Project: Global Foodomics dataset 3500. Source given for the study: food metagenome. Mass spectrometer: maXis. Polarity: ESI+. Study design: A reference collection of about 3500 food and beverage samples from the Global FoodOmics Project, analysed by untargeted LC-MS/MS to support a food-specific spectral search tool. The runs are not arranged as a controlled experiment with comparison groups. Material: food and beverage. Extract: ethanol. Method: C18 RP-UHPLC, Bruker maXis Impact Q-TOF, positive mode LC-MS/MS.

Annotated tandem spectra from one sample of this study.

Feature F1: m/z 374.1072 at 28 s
(198.075 100) [C9H12NO4+ (C6H8O6 lost)]
(124.038 99) [C6H6NO2+]
(141.017 18) [C6H5O4+]
(180.065 17) [C9H10NO3+ (C6H10O7 lost)]
(106.029 14) [C6H4NO+]
(199.078 8)
(113.025 6)
(125.041 5)
Assignment: C15H20NO10+; most likely C15H19NO10 as [M+H]+. No structure assigned. Confidence 0.97.
Ranked candidates for C15H19NO10 [M+H]+: O=C(OCC(O)COC1OC(C(=O)O)C(O)C(O)C1O)c1cccnc1 (in silico) 0.15 | O=C(OCC(CO)OC1OC(C(=O)O)C(O)C(O)C1O)c1cccnc1 (in silico) 0.06 | other 0.79

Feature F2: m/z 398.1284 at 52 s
(266.087 100) [C10H12N5O4+ (C5H8O4 lost)]
(220.082 42)
(248.077 31)
(202.071 17)
(267.092 8)
(174.076 6)
(249.077 5)
Assignment: C15H20N5O8+; most likely C15H19N5O8 as [M+H]+. No structure assigned. Likely class: Purine nucleosides. Confidence 0.97.
Ranked candidates for C15H19N5O8 [M+H]+: O=C(O)CCC(Nc1ncnc2c1ncn2C1OC(CO)C(O)C1O)C(=O)O (in silico) 0.16 | CC(C(=O)O)C(Nc1ncnc2c1ncn2C1OC(CO)C(O)C1O)C(=O)O 0.07 | other 0.77

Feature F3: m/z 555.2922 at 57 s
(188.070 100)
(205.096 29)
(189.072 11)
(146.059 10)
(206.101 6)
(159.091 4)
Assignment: Not annotated.

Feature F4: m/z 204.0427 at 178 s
(204.042 100) [C6H10N3O3S+ precursor]
(122.071 54) [C6H8N3+ (H2O3S lost)]
(95.060 52) [C5H7N2+ (CH3NO3S lost)]
(186.032 34) [C6H8N3O2S+ (H2O lost)]
(125.070 20) [C6H9N2O+ (HNO2S lost)]
(107.059 8) [C6H7N2+ (H3NO3S lost)]
(124.083 6)
(187.037 5)
(81.046 5)
(105.045 4) [C6H5N2+ (H5NO3S lost)]
(67.030 3)
Assignment: C6H10N3O3S+; most likely C6H9N3O3S as [M+H]+. No structure assigned. Confidence 0.90.

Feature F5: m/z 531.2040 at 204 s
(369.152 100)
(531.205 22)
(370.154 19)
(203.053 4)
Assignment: C22H36NaO13+; most likely C22H36O13 as [M+Na]+. No structure assigned. Confidence 0.99.

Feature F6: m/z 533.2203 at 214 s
(371.167 100)
(533.218 29) [C22H38NaO13+ precursor]
(372.173 19)
(205.089 6)
(137.057 6)
(163.071 6) [C8H12NaO2+]
(356.187 5)
(267.143 5) [C11H23O7+]
Assignment: C22H38NaO13+; most likely C22H38O13 as [M+Na]+. No structure assigned. Confidence 0.93.
Ranked candidates for C22H38O13 [M+Na]+: CC(C)CC(=O)OC1C(CO)OC(OC2(CO)OC(CO)C(O)C2O)C(OC(=O)CC(C)C)C1O 0.05 | CC(C)CC(=O)OC1C(CO)OC(OC2(CO)OC(CO)C(O)C2O)C(O)C1OC(=O)CC(C)C 0.04 | CCC(C)C(=O)OC1C(O)C(OC2(CO)OC(CO)C(O)C2O)OC(CO)C1OC(=O)CC(C)C 0.03 | other 0.88

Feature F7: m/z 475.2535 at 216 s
(137.058 100)
(163.075 83) [C10H11O2+]
(277.178 41) [C17H25O3+ (C6H14O7 lost)]
(259.168 36) [C17H23O2+]
(207.101 34) [C12H15O3+]
(203.106 30) [C13H15O2+]
(189.089 21) [C12H13O2+]
(177.091 21) [C11H13O2+]
(131.049 13) [C9H7O+]
(127.038 12) [C6H7O3+]
(175.075 11) [C11H11O2+]
(138.062 11)
(217.121 10) [C14H17O2+]
(145.047 10) [C6H9O4+]
Assignment: C23H39O10+; most likely C23H38O10 as [M+H]+. No structure assigned. Confidence 0.99.

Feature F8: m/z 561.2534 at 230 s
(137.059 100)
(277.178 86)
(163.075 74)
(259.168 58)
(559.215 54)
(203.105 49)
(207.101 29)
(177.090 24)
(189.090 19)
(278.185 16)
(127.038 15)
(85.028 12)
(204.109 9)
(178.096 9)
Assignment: No confident match or formula.

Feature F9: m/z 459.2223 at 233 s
(135.116 100) [C10H15+]
(127.038 68) [C6H7O3+]
(145.048 39) [C6H9O4+]
(103.040 33) [C4H7O3+]
(457.239 31)
(107.085 27) [C8H11+]
(93.070 25) [C7H9+]
(99.044 12) [C5H7O2+]
(85.028 11) [C4H5O2+]
(109.026 11)
(136.119 7)
(153.125 6)
(163.061 6)
(97.032 5)
Assignment: The ion is C22H35O10+. Confidence 0.99.

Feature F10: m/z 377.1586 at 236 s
(123.043 100) [C7H7O2+]
(147.043 98) [C9H7O2+]
(153.053 91) [C8H9O3+]
(179.069 89) [C10H11O3+ (C10H14O4 lost)]
(165.055 28) [C9H9O3+]
(119.048 15) [C8H7O+]
(161.059 14) [C10H9O2+]
(148.046 12)
(180.073 11)
(149.057 9)
(154.060 9)
(137.060 8)
(124.045 7)
(193.084 6) [C11H13O3+ (C9H12O4 lost)]
Assignment: C20H25O7+; most likely C20H24O7 as [M+H]+. No structure assigned. Likely class: Diarylheptanoids. Confidence 1.00.
Ranked candidates for C20H24O7 [M+H]+: COc1cc(CCC(O)CC(=O)CCc2ccc(O)c(O)c2)cc(O)c1O (in silico) 0.16 | other 0.84

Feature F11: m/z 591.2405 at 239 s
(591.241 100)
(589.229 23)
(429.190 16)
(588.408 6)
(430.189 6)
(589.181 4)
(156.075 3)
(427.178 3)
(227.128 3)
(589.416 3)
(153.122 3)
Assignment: Unknown.

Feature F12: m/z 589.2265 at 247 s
(589.226 100) [C28H38NaO12+ precursor]
(427.173 25)
(428.176 7)
(426.166 5)
(411.144 2) [C14H28NaO12+ (C14H10 lost)]
(429.171 2)
(558.017 1)
(185.040 1) [C6H10NaO5+]
(574.205 1)
(167.071 1) [C9H11O3+]
Assignment: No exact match. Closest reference: Eleutheroside E, COc1cc(C2OCC3C(c4cc(OC)c(OC5OC(CO)C(O)C(O)C5O)c(OC)c4)OCC23)cc(OC)c1OC1OC(CO)C(O)C(O)C1O ([M+Na]+ 765.2576), shifted by -176.0321 (-C6H8O6). Ion C28H38NaO12+, neutral C28H38O12. The scaffold is a hypothesis.

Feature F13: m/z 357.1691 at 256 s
(179.069 100) [C10H11O3+ (C11H14O2 lost)]
(153.054 86) [C8H9O3+]
(137.059 85)
(163.075 52) [C10H11O2+ (C11H14O3 lost)]
(147.043 43) [C9H7O2+]
(193.086 37) [C11H13O3+ (C10H12O2 lost)]
(161.059 19) [C10H9O2+ (C11H16O3 lost)]
(131.048 15) [C9H7O+]
(217.121 15) [C14H17O2+ (C7H8O3 lost)]
(180.075 10)
(177.090 9) [C11H13O2+ (C10H12O3 lost)]
(167.070 9) [C9H11O3+ (C12H14O2 lost)]
(138.062 9)
(119.048 8) [C8H7O+]
Assignment: The ion is C21H25O5+. Confidence 1.00.

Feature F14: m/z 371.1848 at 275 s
(193.085 100) [C11H13O3+ (C11H14O2 lost)]
(137.059 89)
(167.069 84) [C9H11O3+]
(163.075 59) [C10H11O2+]
(217.122 24) [C14H17O2+ (C8H10O3 lost)]
(207.100 22) [C12H15O3+ (C10H12O2 lost)]
(131.049 20) [C9H7O+]
(161.060 16) [C10H9O2+]
(133.064 14) [C9H9O+]
(175.074 12) [C11H11O2+ (C11H16O3 lost)]
(177.090 10) [C11H13O2+ (C11H14O3 lost)]
(203.106 10) [C13H15O2+ (C9H12O3 lost)]
(185.097 8) [C13H13O+ (C9H14O4 lost)]
(145.062 8)
Assignment: The ion is C22H27O5+. Possibly formed in the source. Confidence 1.00.

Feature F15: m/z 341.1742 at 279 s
(137.059 100)
(163.075 58) [C10H11O2+ (C11H14O2 lost)]
(131.048 33) [C9H7O+]
(145.063 17) [C10H9O+ (C11H16O3 lost)]
(177.090 17) [C11H13O2+ (C10H12O2 lost)]
(217.121 16) [C14H17O2+ (C7H8O2 lost)]
(151.075 8) [C9H11O2+ (C12H14O2 lost)]
(138.062 8)
(122.036 8)
(103.054 6) [C8H7+]
(164.078 6)
(185.096 6) [C13H13O+ (C8H12O3 lost)]
(157.099 6)
(117.069 5) [C9H9+]
Assignment: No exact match. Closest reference: Secoisolariciresinol, COc1cc(CC(CO)C(CO)Cc2ccc(O)c(OC)c2)ccc1O ([M+H-2H2O]+ 327.1591), shifted by +14.0157 (+CH2). Ion formula C21H25O4+. The scaffold is a hypothesis.

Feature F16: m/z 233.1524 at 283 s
(131.048 100) [C9H7O+ (C6H14O lost)]
(137.060 89)
(163.074 71) [C10H11O2+ (C5H10 lost)]
(103.054 61) [C8H7+ (C7H14O2 lost)]
(145.064 52) [C10H9O+ (C5H12O lost)]
(117.068 43) [C9H9+ (C6H12O2 lost)]
(177.091 27) [C11H13O2+ (C4H8 lost)]
(131.085 14) [C10H11+ (C5H10O2 lost)]
(115.055 12)
(159.081 11) [C11H11O+ (C4H10O lost)]
(122.034 11)
(164.078 8)
(201.124 8)
(132.052 8)
Assignment: The ion is C15H21O2+. Confidence 1.00.
Ranked candidates for C15H22O3 [M+H-H2O]+: 4-[(Z)-3-hydroxyoct-1-enyl]-2-methoxyphenol, CCCCCC(O)C=Cc1ccc(O)c(OC)c1 0.11 | other 0.89

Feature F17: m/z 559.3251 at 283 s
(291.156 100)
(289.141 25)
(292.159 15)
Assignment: The ion is C30H48NaO8+. Confidence 0.94.

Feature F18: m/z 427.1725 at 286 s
(427.173 100) [C22H28NaO7+ precursor]
(247.093 15) [C12H16NaO4+ (C10H12O3 lost)]
(233.079 6)
(137.059 6)
(167.070 5) [C9H11O3+]
(177.054 2) [C10H9O3+]
(163.074 2) [C10H11O2+]
(248.098 2)
(138.061 2)
(204.040 2)
Assignment: C22H28NaO7+; most likely C22H28O7 as [M+Na]+. No structure assigned. Confidence 0.93.

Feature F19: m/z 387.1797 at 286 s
(207.101 100) [C12H15O3+ (C10H12O3 lost)]
(175.074 27) [C11H11O2+]
(137.059 21)
(147.080 16) [C10H11O+]
(208.104 13)
(193.084 10) [C11H13O3+ (C11H14O3 lost)]
(192.077 9)
(167.069 5) [C9H11O3+]
(146.072 5)
(163.076 4) [C10H11O2+]
Assignment: The ion is C22H27O6+. Confidence 1.00.

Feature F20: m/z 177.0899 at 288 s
(117.070 100) [C9H9+ (C2H4O2 lost)]
(115.053 95) [C9H7+ (C2H6O2 lost)]
(145.063 69) [C10H9O+ (CH4O lost)]
(137.059 37)
(91.054 21) [C7H7+ (C4H6O2 lost)]
(116.058 18)
(177.090 15) [C11H13O2+ precursor]
(118.073 13)
(164.044 10)
(146.068 9)
(122.035 9)
(155.060 8)
(147.043 7) [C9H7O2+ (C2H6 lost)]
(136.051 5)
Assignment: The ion is C11H13O2+. Confidence 1.00.

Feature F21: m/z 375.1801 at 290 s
(137.059 100)
(131.048 18) [C9H7O+]
(163.075 18) [C10H11O2+]
(177.091 8) [C11H13O2+ (C10H14O4 lost)]
(138.062 8)
(145.065 8) [C10H9O+]
(179.069 7) [C10H11O3+ (C11H16O3 lost)]
Assignment: [M+H]+ of Hexahydrocurcumin (C21H26O6); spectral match. COc1cc(CCC(=O)CC(O)CCc2ccc(O)c(OC)c2)ccc1O

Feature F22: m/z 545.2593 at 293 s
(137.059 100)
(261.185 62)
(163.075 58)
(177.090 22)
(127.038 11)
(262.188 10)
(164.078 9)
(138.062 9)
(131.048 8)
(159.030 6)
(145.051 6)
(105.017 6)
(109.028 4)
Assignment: Unassigned.

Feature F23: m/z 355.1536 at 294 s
(137.059 100)
(215.107 36) [C14H15O2+ (C7H8O3 lost)]
(153.056 18)
(147.043 16) [C9H7O2+]
(155.085 12) [C12H11+]
(183.079 11) [C13H11O+ (C8H12O4 lost)]
(131.049 10) [C9H7O+]
(138.061 10)
(122.035 9)
(123.043 7) [C7H7O2+]
(179.067 6)
(107.050 6) [C7H7O+]
(231.097 6)
(355.157 6)
Assignment: The ion is C21H23O5+. Confidence 0.99.

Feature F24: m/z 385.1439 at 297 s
(198.102 100)
(214.097 68) [C12H12N3O+ (C6H9N3OS lost)]
(200.117 21) [C12H14N3+ (C6H7N3O2S lost)]
(199.106 17)
(204.043 14)
(385.144 11) [C18H21N6O2S+ precursor]
(215.099 9)
(124.086 7) [C6H10N3+]
(319.166 6) [C18H19N6+ (H2O2S lost)]
(262.064 5) [C12H12N3O2S+ (C6H9N3 lost)]
(186.033 5)
Assignment: C18H21N6O2S+; most likely C18H20N6O2S as [M+H]+. No structure assigned. Likely class: Benzene and substituted derivatives. Confidence 0.97.
Ranked candidates for C18H20N6O2S [M+H]+: Cc1cc(C)nc(Nc2ccc(S(=O)(=O)Nc3nc(C)cc(C)n3)cc2)n1 (in silico) 0.23 | other 0.77

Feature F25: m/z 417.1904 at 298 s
(137.059 100)
(153.054 83) [C8H9O3+]
(179.071 62) [C10H11O3+]
(163.075 26) [C10H11O2+]
(147.042 19) [C9H7O2+]
(193.085 12) [C11H13O3+]
(131.048 8) [C9H7O+]
(180.072 8)
(161.057 7)
(138.065 7)
(217.121 6) [C14H17O2+]
(177.089 5) [C11H13O2+]
(157.100 5) [C12H13+]
(233.113 5)
Assignment: The ion is C23H29O7+. Confidence 1.00.

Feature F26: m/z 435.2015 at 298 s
(137.059 100)
(153.054 70) [C8H9O3+]
(179.070 54) [C10H11O3+]
(163.075 28) [C10H11O2+]
(193.086 16) [C11H13O3+]
(217.121 15) [C14H17O2+]
(147.043 12) [C9H7O2+]
(131.048 8) [C9H7O+]
(177.090 7) [C11H13O2+]
(138.062 7)
(185.094 7) [C13H13O+]
(154.058 6)
(180.073 6)
(357.168 6) [C21H25O5+ (C2H6O3 lost)]
Assignment: C23H31O8+; most likely C23H30O8 as [M+H]+. No structure assigned. Likely class: Diarylheptanoids. Confidence 0.99.

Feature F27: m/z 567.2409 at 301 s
(567.241 100) [C26H40NaO12+ precursor]
(523.251 61) [C25H40NaO10+ (CO2 lost)]
(481.241 19)
(524.255 15)
(319.187 9)
(184.072 8)
(482.244 4)
(137.059 4)
(525.259 4)
(564.292 3)
(289.049 3)
(361.201 3) [C21H29O5+]
Assignment: C26H40NaO12+; most likely C26H40O12 as [M+Na]+. No structure assigned. Confidence 0.94.

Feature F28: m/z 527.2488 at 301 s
(137.059 100)
(163.074 57) [C10H11O2+]
(261.183 20) [C17H25O2+]
(177.091 18) [C11H13O2+]
(131.048 15) [C9H7O+]
(138.062 9)
(231.045 8)
(164.080 7)
(145.063 4) [C10H9O+]
(127.038 4) [C6H7O3+]
Assignment: The ion is C26H39O11+. Confidence 0.96.

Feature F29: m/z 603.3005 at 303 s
(137.059 100)
(261.184 77) [C17H25O2+]
(163.074 59) [C10H11O2+]
(127.038 45) [C6H7O3+]
(145.048 43) [C6H9O4+]
(177.090 26) [C11H13O2+]
(103.039 19) [C4H7O3+]
(138.061 14)
(262.187 12)
(191.105 9) [C12H15O2+]
(85.028 7) [C4H5O2+]
(109.028 7) [C6H5O2+]
(229.158 6) [C16H21O+]
(131.049 6) [C9H7O+]
Assignment: The ion is C29H47O13+. Confidence 0.96.

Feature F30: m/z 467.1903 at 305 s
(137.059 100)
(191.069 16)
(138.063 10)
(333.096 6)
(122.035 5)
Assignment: Unassigned.
